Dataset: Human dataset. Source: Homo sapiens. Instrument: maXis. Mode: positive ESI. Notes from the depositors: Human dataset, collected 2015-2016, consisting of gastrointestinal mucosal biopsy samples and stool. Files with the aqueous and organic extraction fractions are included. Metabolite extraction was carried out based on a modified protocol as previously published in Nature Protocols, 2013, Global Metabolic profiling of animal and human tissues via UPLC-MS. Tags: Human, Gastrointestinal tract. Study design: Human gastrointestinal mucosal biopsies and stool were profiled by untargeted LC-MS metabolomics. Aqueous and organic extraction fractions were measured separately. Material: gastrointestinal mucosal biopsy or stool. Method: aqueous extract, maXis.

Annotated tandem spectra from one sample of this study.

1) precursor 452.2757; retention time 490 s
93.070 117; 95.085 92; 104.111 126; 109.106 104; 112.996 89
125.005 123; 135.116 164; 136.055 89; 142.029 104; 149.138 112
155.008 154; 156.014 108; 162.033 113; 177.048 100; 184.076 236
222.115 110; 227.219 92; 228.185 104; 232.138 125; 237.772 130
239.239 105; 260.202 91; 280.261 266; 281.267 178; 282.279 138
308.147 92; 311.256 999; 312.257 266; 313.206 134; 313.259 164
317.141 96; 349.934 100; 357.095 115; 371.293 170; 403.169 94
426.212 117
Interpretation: Composition C21H43NO7P+; not identified further. Class: Glycerophospholipids.
Fragment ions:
- 311.256 C19H35O3+
- 282.279 C18H36NO+
- 280.261 C18H34NO+
- 184.076 C12H10NO+
- 155.008 C3H8O5P+
- 135.116 C10H15+
- 95.085 C7H11+
- 93.070 C7H9+

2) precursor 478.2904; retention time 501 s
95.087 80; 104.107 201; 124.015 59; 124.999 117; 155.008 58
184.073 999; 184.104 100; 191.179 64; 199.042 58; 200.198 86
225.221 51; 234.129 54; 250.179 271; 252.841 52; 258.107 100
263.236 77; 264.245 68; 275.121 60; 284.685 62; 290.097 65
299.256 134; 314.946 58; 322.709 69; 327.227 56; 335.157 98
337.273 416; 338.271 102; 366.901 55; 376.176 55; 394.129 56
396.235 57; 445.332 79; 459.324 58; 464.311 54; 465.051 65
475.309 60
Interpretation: Best ion formula, uncertain: C23H45NO7P+.
Fragment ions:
- 337.273 C21H37O3+
- 327.227 C15H36O5P+
- 299.256 C18H35O3+
- 263.236 C18H31O+
- 258.107 C8H21NO6P+
- 250.179 C15H24NO2+
- 225.221 C15H29O+
- 200.198 C12H26NO+
- 191.179 C14H23+
- 184.073 C5H15NO4P+
- 124.999 C2H6O4P+
- 124.015 C2H7NO3P+
- 104.107 C5H14NO+

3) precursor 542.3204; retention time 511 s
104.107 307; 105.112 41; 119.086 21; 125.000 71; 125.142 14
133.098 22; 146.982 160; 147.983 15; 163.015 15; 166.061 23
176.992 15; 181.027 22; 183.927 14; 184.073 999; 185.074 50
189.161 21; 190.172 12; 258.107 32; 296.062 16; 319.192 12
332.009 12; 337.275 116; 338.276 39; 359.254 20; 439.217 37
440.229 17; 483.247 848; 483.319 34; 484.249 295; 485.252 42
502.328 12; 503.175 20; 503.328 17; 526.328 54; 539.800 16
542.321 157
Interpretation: Composition C26H50NNaO7P+; not identified further. Class: Glycerophospholipids.
Fragment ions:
- 542.321 C26H50NNaO7P+ precursor
- 483.247 C23H41NaO7P+ loss of C3H9N
- 146.982 C2H5NaO4P+
- 104.107 C5H14NO+

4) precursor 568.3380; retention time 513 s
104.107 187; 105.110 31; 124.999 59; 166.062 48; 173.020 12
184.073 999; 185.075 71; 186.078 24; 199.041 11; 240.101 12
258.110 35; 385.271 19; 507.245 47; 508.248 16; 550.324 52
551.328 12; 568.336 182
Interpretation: Fragments are those of a lysophosphatidylcholine. Mass fits LPC 22:6, C30H50NO7P, as [M+H]+.
Fragment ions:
- 568.336 C30H51NO7P+ precursor
- 550.324 C30H49NO6P+ loss of H2O
- 184.073 C5H15NO4P+
- 166.062 C5H13NO3P+
- 124.999 C2H6O4P+
- 104.107 C5H14NO+

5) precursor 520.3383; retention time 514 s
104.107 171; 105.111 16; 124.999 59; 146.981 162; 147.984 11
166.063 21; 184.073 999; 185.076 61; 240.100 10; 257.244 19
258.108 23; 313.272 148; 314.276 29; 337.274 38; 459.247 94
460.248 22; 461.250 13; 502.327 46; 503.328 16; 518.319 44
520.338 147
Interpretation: C26H51NO7P+; most likely C26H50NO7P as [M+H]+. No structure assigned.
Fragment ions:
- 520.338 C26H51NO7P+ precursor
- 502.327 C26H49NO6P+ loss of H2O
- 313.272 C19H37O3+
- 184.073 C5H15NO4P+
- 124.999 C2H6O4P+
- 104.107 C5H14NO+

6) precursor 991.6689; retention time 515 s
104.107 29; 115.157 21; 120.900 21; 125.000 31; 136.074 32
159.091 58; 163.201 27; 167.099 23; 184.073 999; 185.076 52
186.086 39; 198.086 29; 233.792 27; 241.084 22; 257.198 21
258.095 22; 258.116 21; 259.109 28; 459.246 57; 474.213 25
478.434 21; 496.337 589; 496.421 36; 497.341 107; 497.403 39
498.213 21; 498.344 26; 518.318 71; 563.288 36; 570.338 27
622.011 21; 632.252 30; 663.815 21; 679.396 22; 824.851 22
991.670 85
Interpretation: Composition C48H101N2O14P2+; not identified further.
Fragment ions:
- 991.670 C48H101N2O14P2+ precursor
- 184.073 C5H15NO4P+
- 159.091 C10H11N2+

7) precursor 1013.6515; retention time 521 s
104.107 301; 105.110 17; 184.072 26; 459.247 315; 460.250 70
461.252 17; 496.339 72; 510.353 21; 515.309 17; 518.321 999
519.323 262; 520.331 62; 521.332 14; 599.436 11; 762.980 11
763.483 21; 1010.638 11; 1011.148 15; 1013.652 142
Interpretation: Composition C48H100N2NaO14P2+; not identified further.
Fragment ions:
- 1013.652 C48H100N2NaO14P2+ precursor
- 104.107 C5H14NO+

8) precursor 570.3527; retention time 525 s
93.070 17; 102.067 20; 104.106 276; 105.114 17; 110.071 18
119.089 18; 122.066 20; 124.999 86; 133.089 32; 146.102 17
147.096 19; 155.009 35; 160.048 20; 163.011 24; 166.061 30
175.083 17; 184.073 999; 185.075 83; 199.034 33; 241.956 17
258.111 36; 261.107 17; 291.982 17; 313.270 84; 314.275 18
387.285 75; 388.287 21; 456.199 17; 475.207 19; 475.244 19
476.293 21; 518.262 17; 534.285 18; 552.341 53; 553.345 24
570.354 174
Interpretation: Fragments are those of a lysophosphatidylcholine. Mass fits LPC 22:5, C30H52NO7P, as [M+H]+.
Fragment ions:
- 570.354 C30H53NO7P+ precursor
- 552.341 C30H51NO6P+ loss of H2O
- 387.285 C25H39O3+
- 313.270 C19H37O3+
- 184.073 C5H15NO4P+
- 124.999 C2H6O4P+
- 104.106 C5H14NO+

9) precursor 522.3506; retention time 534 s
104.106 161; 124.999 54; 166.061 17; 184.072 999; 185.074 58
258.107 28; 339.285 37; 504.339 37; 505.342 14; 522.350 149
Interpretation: Composition C26H53NO7P+; not identified further. Class: Glycerophospholipids.
Fragment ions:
- 522.350 C26H53NO7P+ precursor
- 184.072 C5H15NO4P+
- 124.999 C2H6O4P+
- 104.106 C5H14NO+

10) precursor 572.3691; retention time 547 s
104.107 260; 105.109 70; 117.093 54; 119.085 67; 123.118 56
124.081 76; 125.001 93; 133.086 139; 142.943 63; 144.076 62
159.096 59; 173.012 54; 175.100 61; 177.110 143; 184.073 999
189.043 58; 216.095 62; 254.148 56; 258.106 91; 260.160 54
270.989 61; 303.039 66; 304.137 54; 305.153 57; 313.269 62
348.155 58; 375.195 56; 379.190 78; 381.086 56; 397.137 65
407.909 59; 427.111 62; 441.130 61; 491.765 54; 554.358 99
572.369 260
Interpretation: [M+H]+ of LPC 22:4, C30H54NO7P (rule-based lipid annotation).
Fragment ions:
- 572.369 C30H55NO7P+ precursor
- 554.358 C30H53NO6P+ loss of H2O
- 375.195 C18H32O6P+
- 348.155 C15H27NO6P+
- 305.153 C21H21O2+
- 254.148 C10H25NO4P+
- 184.073 C5H15NO4P+
- 125.001 C2H6O4P+
- 119.085 C9H11+
- 104.107 C5H14NO+

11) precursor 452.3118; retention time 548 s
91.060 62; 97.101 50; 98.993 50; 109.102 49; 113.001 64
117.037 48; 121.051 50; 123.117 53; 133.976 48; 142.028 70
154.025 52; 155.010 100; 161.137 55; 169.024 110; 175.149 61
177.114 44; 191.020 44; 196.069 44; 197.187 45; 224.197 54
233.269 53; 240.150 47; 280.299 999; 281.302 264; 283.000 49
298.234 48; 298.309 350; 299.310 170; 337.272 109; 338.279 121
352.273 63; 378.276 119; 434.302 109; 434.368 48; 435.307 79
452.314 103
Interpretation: C22H47NO6P+; most likely C22H46NO6P as [M+H]+. No structure assigned.
Fragment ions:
- 452.314 C22H47NO6P+ precursor
- 434.302 C22H45NO5P+ loss of H2O
- 378.276 C19H41NO4P+ loss of C3H6O2
- 338.279 C17H41NO3P+
- 337.272 C21H37O3+
- 298.309 C19H40NO+
- 298.234 C17H32NO3+
- 280.299 C19H38N+
- 169.024 C4H10O5P+
- 155.010 C3H8O5P+
- 154.025 C3H9NO4P+
- 123.117 C9H15+
- 109.102 C8H13+
- 97.101 C7H13+

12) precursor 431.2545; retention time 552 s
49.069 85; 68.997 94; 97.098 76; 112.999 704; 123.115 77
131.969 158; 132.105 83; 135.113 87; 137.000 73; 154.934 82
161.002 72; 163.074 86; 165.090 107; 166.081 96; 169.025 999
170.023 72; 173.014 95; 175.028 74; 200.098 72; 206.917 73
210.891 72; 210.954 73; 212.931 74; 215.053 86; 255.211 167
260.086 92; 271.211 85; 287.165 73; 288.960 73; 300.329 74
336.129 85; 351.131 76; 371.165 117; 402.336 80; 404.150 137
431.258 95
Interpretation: Composition C22H40O6P+; not identified further. This ion alone may not settle the call.
Fragment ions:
- 431.258 C22H40O6P+ precursor
- 255.211 C19H27+
- 169.025 C4H10O5P+
- 165.090 C10H13O2+
- 163.074 C10H11O2+
- 137.000 C3H6O4P+
- 112.999 CH6O4P+
- 68.997 C3HO2+

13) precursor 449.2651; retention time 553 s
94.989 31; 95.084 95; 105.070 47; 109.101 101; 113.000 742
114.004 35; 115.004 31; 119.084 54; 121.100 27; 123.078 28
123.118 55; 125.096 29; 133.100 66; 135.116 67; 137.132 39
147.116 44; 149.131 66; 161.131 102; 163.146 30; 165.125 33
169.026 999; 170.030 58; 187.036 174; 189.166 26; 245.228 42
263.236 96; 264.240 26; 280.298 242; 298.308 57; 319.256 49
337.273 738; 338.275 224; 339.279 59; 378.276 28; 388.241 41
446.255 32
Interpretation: C22H42O7P+; most likely C22H41O7P as [M+H]+. No structure assigned.
Structure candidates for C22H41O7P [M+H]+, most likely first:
- CCCCCC=CCC=CCCCCCCCC(=O)OCC(O)COP(=O)(O)OC (48%)
- CCCCCC=CCC=CCCCCCCCC(=O)OC(CO)COP(=O)(O)OC (in silico) (5%)
- not listed (47%)
Fragment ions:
- 337.273 C21H37O3+
- 263.236 C18H31O+
- 187.036 C4H12O6P+
- 169.026 C4H10O5P+
- 161.131 C12H17+
- 149.131 C11H17+
- 147.116 C11H15+
- 135.116 C10H15+
- 133.100 C10H13+
- 123.118 C9H15+
- 119.084 C9H11+
- 113.000 CH6O4P+
- 109.101 C8H13+
- 105.070 C8H9+

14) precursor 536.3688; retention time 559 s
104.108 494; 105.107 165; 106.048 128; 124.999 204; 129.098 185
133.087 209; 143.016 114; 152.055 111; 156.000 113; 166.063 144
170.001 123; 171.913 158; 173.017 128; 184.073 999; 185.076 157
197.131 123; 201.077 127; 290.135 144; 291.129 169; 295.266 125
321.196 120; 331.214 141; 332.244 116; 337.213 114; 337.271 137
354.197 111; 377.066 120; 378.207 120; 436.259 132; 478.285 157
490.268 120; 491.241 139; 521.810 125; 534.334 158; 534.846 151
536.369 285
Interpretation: Level 3: LPC 19:1 | C27H54NO7P | [M+H]+.
Fragment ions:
- 536.369 C27H55NO7P+ precursor
- 337.271 C21H37O3+
- 337.213 C16H34O5P+
- 184.073 C5H15NO4P+
- 166.063 C5H13NO3P+
- 124.999 C2H6O4P+
- 106.048 C3H8NO3+
- 104.108 C5H14NO+

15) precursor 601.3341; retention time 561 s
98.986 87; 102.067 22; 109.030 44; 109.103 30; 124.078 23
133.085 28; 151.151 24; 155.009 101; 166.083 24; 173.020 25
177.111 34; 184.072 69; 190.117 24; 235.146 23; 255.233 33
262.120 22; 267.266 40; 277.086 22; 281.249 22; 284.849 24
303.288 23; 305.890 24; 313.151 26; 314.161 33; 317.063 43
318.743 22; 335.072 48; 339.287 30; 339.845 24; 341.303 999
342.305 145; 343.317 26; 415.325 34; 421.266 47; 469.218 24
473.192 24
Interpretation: Lipid LPI 18:0 (C27H53O12P, [M+H]+); chains and positions are not fixed.
Fragment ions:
- 341.303 C21H41O3+
- 335.072 C9H20O11P+
- 155.009 C3H8O5P+

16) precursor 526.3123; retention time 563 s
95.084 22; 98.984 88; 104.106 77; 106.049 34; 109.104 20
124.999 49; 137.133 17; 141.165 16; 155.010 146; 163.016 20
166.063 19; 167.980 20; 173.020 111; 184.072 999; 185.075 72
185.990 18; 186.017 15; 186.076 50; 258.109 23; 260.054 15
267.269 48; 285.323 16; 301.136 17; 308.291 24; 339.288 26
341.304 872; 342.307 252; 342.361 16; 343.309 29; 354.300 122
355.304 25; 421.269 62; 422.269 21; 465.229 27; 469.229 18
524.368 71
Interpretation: Lipid LPS 18:0 (C24H48NO9P, [M+H]+); chains and positions are not fixed.
Fragment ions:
- 421.269 C21H42O6P+
- 354.300 C21H40NO3+
- 341.304 C21H41O3+
- 267.269 C18H35O+
- 186.076 C8H12NO4+
- 184.072 C5H15NO4P+
- 173.020 C3H10O6P+
- 155.010 C3H8O5P+
- 124.999 C2H6O4P+
- 104.106 C5H14NO+
- 98.984 H4O4P+

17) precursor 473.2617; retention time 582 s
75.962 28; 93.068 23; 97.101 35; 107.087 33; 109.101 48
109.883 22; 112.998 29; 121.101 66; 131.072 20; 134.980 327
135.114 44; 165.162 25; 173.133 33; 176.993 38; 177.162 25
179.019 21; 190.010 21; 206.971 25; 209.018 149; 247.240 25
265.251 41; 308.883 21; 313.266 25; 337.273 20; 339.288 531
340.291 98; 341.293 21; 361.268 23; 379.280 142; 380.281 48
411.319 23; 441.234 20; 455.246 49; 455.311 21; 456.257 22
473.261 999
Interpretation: C22H43NaO7P+; most likely C22H43O7P as [M+Na]+. No structure assigned.
Structure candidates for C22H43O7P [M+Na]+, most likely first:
- CCCCCCCCC=CCCCCCCCC(=O)OCC(O)COP(=O)(O)OC (30%)
- CCCCCCCCC=CCCCCCCCC(=O)OC(CO)COP(=O)(O)OC (11%)
- not listed (59%)
Fragment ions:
- 473.261 C22H43NaO7P+ precursor
- 379.280 C21H40NaO4+ loss of CH3O3P
- 361.268 C21H38NaO3+
- 209.018 C4H11NaO6P+
- 173.133 C13H17+
- 134.980 CH5NaO4P+
- 121.101 C9H13+
- 109.101 C8H13+
- 97.101 C7H13+

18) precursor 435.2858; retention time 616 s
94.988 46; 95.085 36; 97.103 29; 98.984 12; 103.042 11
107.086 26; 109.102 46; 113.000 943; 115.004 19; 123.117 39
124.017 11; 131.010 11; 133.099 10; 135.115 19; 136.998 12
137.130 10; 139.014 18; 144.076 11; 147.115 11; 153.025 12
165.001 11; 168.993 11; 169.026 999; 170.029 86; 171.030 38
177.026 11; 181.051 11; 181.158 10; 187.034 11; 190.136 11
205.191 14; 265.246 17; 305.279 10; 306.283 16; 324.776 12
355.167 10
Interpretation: C22H44O6P+; most likely C22H43O6P as [M+H]+. No structure assigned.
Structure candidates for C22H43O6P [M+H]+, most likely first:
- CCCCCCCCC=CCCCCCCC=COCC(O)COP(=O)(O)OC (in silico) (15%)
- not listed (85%)
Fragment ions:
- 169.026 C4H10O5P+
- 113.000 CH6O4P+
- 94.988 CH4O3P+

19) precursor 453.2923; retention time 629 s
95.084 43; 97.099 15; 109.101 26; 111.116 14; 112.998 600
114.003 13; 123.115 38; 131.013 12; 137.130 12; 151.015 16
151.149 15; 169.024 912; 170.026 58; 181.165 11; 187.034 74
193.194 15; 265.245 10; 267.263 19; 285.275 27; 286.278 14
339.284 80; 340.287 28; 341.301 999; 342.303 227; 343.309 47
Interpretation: C22H46O7P+; most likely C22H45O7P as [M+H]+. No structure assigned.
Structure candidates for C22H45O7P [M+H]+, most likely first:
- CCCCCCCCCCCCCCCCCC(=O)OCC(O)COP(=O)(O)OC (53%)
- CCCCCCCCCCCCCCCCCC(=O)OC(CO)COP(=O)(O)OC (in silico) (3%)
- not listed (44%)
Fragment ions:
- 341.301 C21H41O3+
- 112.998 CH6O4P+

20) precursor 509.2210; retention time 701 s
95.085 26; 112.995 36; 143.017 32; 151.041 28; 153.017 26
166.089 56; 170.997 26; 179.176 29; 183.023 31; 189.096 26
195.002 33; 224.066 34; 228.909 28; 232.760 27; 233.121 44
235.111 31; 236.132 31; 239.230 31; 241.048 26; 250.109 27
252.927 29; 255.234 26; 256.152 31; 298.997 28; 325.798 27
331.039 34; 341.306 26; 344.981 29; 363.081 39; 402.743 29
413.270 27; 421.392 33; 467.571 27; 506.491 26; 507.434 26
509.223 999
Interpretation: No confident match or formula.

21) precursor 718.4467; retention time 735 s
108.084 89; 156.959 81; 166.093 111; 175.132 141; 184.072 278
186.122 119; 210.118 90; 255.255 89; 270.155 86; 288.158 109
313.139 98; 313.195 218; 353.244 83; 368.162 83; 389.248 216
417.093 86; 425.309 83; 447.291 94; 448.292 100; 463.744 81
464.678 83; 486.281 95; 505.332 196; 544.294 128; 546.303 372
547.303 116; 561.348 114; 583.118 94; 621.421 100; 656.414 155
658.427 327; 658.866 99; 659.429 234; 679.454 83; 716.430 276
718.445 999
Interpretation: [M+H]+ of PC 32:8, C40H64NO8P (rule-based lipid annotation).
Fragment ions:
- 718.445 C40H65NO8P+ precursor
- 505.332 C33H45O4+
- 313.195 C24H25+
- 313.139 C12H26O7P+
- 184.072 C5H15NO4P+
- 175.132 C9H19O3+
